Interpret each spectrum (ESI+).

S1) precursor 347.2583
67.055 (30, C5H7+), 71.049 (100, C4H7O+), 79.054 (37, C6H7+), 81.070 (59, C6H9+), 91.054 (34, C7H7+), 93.070 (45, C7H9+), 95.085 (41, C7H11+), 97.065 (32, C6H9O+), 105.070 (38, C8H9+), 107.085 (42, C8H11+), 117.070 (34, C9H9+), 119.085 (38, C9H11+), 121.101 (40, C9H13+), 131.086 (36, C10H11+), 133.101 (43, C10H13+), 135.117 (24, C10H15+), 145.101 (41, C11H13+), 159.117 (33, C12H15+), 173.132 (26, C13H17+), 185.133 (27, C14H17+), 329.218 (29), 329.245 (31, C22H33O2+ (loss of H2O))
Interpretation: Ion formula C22H35O3+; adduct and structure open. It comes off at 196 s.

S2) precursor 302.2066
75.055 (13, C2H7N2O+), 86.096 (48, C5H12N+), 96.081 (3), 132.102 (10, C6H14NO2+), 143.118 (100, C7H15N2O+), 144.122 (3), 171.113 (19, C8H15N2O2+), 242.118 (2), 248.094 (2), 280.101 (2)
Interpretation: Ion C14H28N3O4+, likely [M+H]+ of C14H27N3O4; structure open. It comes off at 117 s.
Candidates for C14H27N3O4 [M+H]+, with the chance of each: Gly-Ile-Ile, CCC(C)C(NC(=O)C(NC(=O)CN)C(C)CC)C(=O)O 0.17 | Gly-Leu-Ile, CCC(C)C(NC(=O)C(CC(C)C)NC(=O)CN)C(=O)O 0.05 | Gly-Ile-Leu, CCC(C)C(NC(=O)CN)C(=O)NC(CC(C)C)C(=O)O 0.04 | none of these 0.74

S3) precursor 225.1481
69.070 (19, C5H9+), 73.029 (10, C3H5O2+), 81.070 (28, C6H9+), 93.070 (9, C7H9+), 95.086 (19, C7H11+), 97.065 (15, C6H9O+), 105.070 (25, C8H9+), 107.086 (8, C8H11+), 119.086 (20, C9H11+), 121.101 (9, C9H13+), 123.080 (10, C8H11O+), 133.101 (15, C10H13+ (loss of C3H8O3)), 145.101 (8, C11H13+ (loss of C2H8O3)), 147.117 (21, C11H15+ (loss of C2H6O3)), 149.096 (7, C10H13O+ (loss of C3H8O2)), 151.076 (7, C9H11O2+ (loss of C4H10O)), 161.132 (100, C12H17+ (loss of CH2O2 + H2O)), 162.007 (8), 171.116 (14, C13H15+ (loss of 3 H2O)), 179.143 (49, C12H19O+ (loss of CH2O2)), 189.127 (24, C13H17O+ (loss of 2 H2O)), 207.138 (79, C13H19O2+ (loss of H2O))
Interpretation: Ion formula C13H21O3+; adduct and structure open. It comes off at 190 s.

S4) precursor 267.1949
69.070 (32, C5H9+), 73.029 (26, C3H5O2+), 81.070 (37, C6H9+), 83.086 (23, C6H11+), 89.060 (25), 93.070 (22, C7H9+), 95.085 (58, C7H11+), 107.085 (26, C8H11+), 109.101 (45, C8H13+), 119.085 (20, C9H11+), 121.101 (22, C9H13+), 123.117 (25, C9H15+), 133.101 (31, C10H13+), 137.096 (20, C9H13O+), 147.117 (23, C11H15+), 149.133 (18, C11H17+), 151.112 (33, C10H15O+), 189.164 (31, C14H21+ (loss of C2H6O3)), 203.180 (27, C15H23+ (loss of CH2O2 + H2O)), 213.164 (54, C16H21+ (loss of 3 H2O)), 231.174 (100, C16H23O+ (loss of 2 H2O)), 249.185 (71, C16H25O2+ (loss of H2O))
Interpretation: Ion C16H27O3+, likely [M+H]+ of C16H26O3; structure open. It comes off at 185 s.

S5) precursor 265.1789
69.034 (100, C4H5O+), 69.070 (19, C5H9+), 81.070 (31, C6H9+), 93.070 (16, C7H9+), 95.085 (26, C7H11+), 107.086 (13, C8H11+), 109.101 (17, C8H13+), 119.085 (12, C9H11+), 121.101 (44, C9H13+), 125.096 (24, C8H13O+), 127.075 (19, C7H11O2+), 145.101 (12, C11H13+), 153.091 (35, C9H13O2+), 159.117 (13, C12H15+), 187.148 (18, C14H19+ (loss of C2H6O3)), 195.174 (77, C13H23O+ (loss of C3H2O2)), 201.164 (15, C15H21+ (loss of CH2O2 + H2O)), 205.159 (20, C14H21O+ (loss of C2H4O2)), 211.148 (15, C16H19+ (loss of 3 H2O)), 229.159 (17, C16H21O+ (loss of 2 H2O)), 247.169 (29, C16H23O2+ (loss of H2O)), 265.179 (64, C16H25O3+ precursor)
Interpretation: Ion formula C16H25O3+; adduct and structure open. It comes off at 194 s.

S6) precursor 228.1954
55.055 (18, C4H7+), 67.055 (31, C5H7+), 69.070 (21, C5H9+), 81.070 (39, C6H9+), 83.086 (41, C6H11+), 93.070 (12, C7H9+), 95.085 (100, C7H11+), 97.065 (10, C6H9O+), 97.101 (27, C7H13+), 107.085 (8, C8H11+), 109.101 (61, C8H13+), 111.081 (10, C7H11O+), 119.085 (15, C9H11+), 123.117 (8, C9H15+), 133.101 (19, C10H13+ (loss of C3H13NO2)), 137.096 (8), 147.117 (12, C11H15+ (loss of C2H11NO2)), 151.148 (10, C11H19+ (loss of C2H7NO2)), 175.148 (60, C13H19+ (loss of 2 H2O + NH3)), 193.159 (28, C13H21O+ (loss of H2O + NH3)), 211.169 (7, C13H23O2+ (loss of NH3)), 228.196 (11, C13H26NO2+ precursor)
Interpretation: Ion formula C13H26NO2+; adduct and structure open. Class: Fatty Acyls. It comes off at 196 s.

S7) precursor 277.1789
67.055 (4), 69.070 (5, C5H9+), 81.070 (14, C6H9+), 93.070 (5, C7H9+), 95.086 (6, C7H11+), 107.085 (4, C8H11+), 109.065 (6, C7H9O+), 111.044 (15, C6H7O2+), 119.086 (4, C9H11+), 121.101 (6, C9H13+), 133.101 (4, C10H13+), 135.117 (6, C10H15+), 137.060 (100, C8H9O2+), 147.117 (6, C11H15+), 161.096 (6, C11H13O+), 163.112 (4), 175.112 (5, C12H15O+), 203.180 (5, C15H23+ (loss of C2H2O3)), 213.164 (4), 231.175 (8, C16H23O+ (loss of CH2O2)), 249.184 (5, C16H25O2+ (loss of CO)), 277.180 (9, C17H25O3+ precursor)
Interpretation: Ion formula C17H25O3+; adduct and structure open. It comes off at 210 s.

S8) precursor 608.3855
70.065 (4), 72.081 (2), 73.065 (2, C4H9O+), 86.097 (4), 87.044 (12, C4H7O2+), 89.060 (100, C4H9O2+), 107.070 (3), 120.081 (2), 127.033 (5), 128.040 (3), 131.070 (4), 133.086 (61, C6H13O3+), 175.096 (2), 177.112 (17, C8H17O4+), 216.079 (2), 221.139 (2, C10H21O5+), 329.147 (2), 447.349 (2), 591.358 (3)
Interpretation: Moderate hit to HO-PEG13-OH, OCCOCCOCCOCCOCCOCCOCCOCCOCCOCCOCCOCCOCCO; C26H54O14 as [M+NH4]+. The formula is firmer than the structure. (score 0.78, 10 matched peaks). It comes off at 129 s.

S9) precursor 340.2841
57.070 (50, C4H9+), 67.054 (17, C5H7+), 81.070 (52, C6H9+), 82.065 (42, C5H8N+), 83.086 (15, C6H11+), 91.054 (13, C7H7+), 93.070 (29, C7H9+), 95.086 (57, C7H11+), 107.086 (28, C8H11+), 108.081 (14, C7H10N+), 109.101 (40, C8H13+), 119.085 (63, C9H11+), 121.101 (26, C9H13+), 131.085 (13, C10H11+), 133.101 (24, C10H13+), 135.117 (23, C10H15+), 136.112 (100, C9H14N+), 147.116 (16, C11H15+), 148.112 (36, C10H14N+), 166.123 (27, C10H16NO+), 308.139 (47), 322.273 (37, C20H36NO2+ (loss of H2O))
Interpretation: Ion C20H38NO3+, likely [M+H]+ of C20H37NO3; structure open. It comes off at 216 s.

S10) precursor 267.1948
69.070 (25, C5H9+), 81.070 (33, C6H9+), 83.086 (21, C6H11+), 93.070 (23, C7H9+), 95.085 (56, C7H11+), 97.101 (17, C7H13+), 107.085 (26, C8H11+), 109.101 (44, C8H13+), 119.086 (18, C9H11+), 121.101 (20, C9H13+), 123.117 (26, C9H15+), 133.101 (38, C10H13+), 137.096 (19, C9H13O+), 147.117 (23, C11H15+), 149.132 (21, C11H17+), 151.112 (33, C10H15O+), 157.101 (17), 189.164 (34, C14H21+ (loss of C2H6O3)), 203.179 (27, C15H23+ (loss of CH2O2 + H2O)), 213.164 (61, C16H21+ (loss of 3 H2O)), 231.174 (100, C16H23O+ (loss of 2 H2O)), 249.185 (62, C16H25O2+ (loss of H2O))
Interpretation: Ion C16H27O3+, likely [M+H]+ of C16H26O3; structure open. It comes off at 219 s.

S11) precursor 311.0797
68.050 (2), 92.049 (22, C6H6N+), 108.044 (34, C6H6NO+), 110.060 (2, C6H8NO+), 127.050 (2, C5H7N2O2+), 154.061 (3, C6H8N3O2+), 155.069 (5), 156.011 (68, C6H6NO2S+), 156.077 (77, C6H10N3O2+), 157.015 (2), 157.081 (2), 173.058 (3), 218.023 (13, C6H8N3O4S+ (loss of C6H7N)), 230.080 (3), 245.103 (19, C12H13N4O2+ (loss of H2O2S)), 311.080 (100, C12H15N4O4S+ precursor)
Interpretation: Sulfadimethoxine, C12H14N4O4S, [M+H]+, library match (level 2). SMILES COc1cc(NS(=O)(=O)c2ccc(N)cc2)nc(OC)n1 Alternative with the same formula: Sulfadoxine (COc1ncnc(NS(=O)(=O)c2ccc(N)cc2)c1OC). Class: Benzene and substituted derivatives. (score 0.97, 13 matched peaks). It comes off at 157 s.

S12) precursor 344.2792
57.070 (29, C4H9+), 67.055 (16, C5H7+), 69.070 (17, C5H9+), 81.070 (30, C6H9+), 82.065 (59, C5H8N+), 83.086 (26, C6H11+), 89.060 (97), 91.054 (20, C7H7+), 93.070 (22, C7H9+), 94.065 (19, C6H8N+), 95.086 (21, C7H11+), 105.070 (16, C8H9+), 107.086 (21, C8H11+), 119.086 (18, C9H11+), 126.091 (23, C7H12NO+), 133.086 (76), 177.112 (16), 220.097 (36), 267.112 (34), 290.248 (16, C19H32NO+ (loss of 3 H2O)), 308.257 (100, C19H34NO2+ (loss of 2 H2O)), 327.201 (31)
Interpretation: Ion formula C19H38NO4+; adduct and structure open. It comes off at 163 s.

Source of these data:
Source given for the study: environmental samples
MS platform: Q Exactive
Preparation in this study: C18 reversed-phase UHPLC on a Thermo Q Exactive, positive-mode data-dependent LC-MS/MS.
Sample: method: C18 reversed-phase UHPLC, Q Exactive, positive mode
Data set: EMP 500 Metabolomics
